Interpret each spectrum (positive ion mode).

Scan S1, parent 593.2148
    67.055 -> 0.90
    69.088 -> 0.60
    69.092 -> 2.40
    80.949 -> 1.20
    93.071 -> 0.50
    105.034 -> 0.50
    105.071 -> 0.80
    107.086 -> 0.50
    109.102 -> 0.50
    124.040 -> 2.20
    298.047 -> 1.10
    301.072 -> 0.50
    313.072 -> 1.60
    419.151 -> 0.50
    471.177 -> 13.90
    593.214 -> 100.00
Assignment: Unknown. Energy setting: 27.5.

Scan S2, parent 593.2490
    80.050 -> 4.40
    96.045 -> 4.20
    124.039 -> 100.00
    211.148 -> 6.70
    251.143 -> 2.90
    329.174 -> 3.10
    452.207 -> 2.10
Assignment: Likely formula C32H36N2O9 ([M+H]+, ion C32H37N2O9+). Energy setting: 27.5.
Peak formulas, by exact mass: 211.148: C16H19+; 124.039: C6H6NO2+; 96.045: C5H6NO+; 80.050: C5H6N+

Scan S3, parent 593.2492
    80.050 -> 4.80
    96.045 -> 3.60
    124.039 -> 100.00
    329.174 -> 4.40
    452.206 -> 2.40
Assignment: Likely formula C32H36N2O9 ([M+H]+, ion C32H37N2O9+). Energy setting: 27.5.
Peak formulas, by exact mass: 329.174: C20H25O4+; 124.039: C6H6NO2+; 80.050: C5H6N+

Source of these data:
Source given for the study: Scutellaria barbata
Mass spectrometer: Q Exactive
Dataset: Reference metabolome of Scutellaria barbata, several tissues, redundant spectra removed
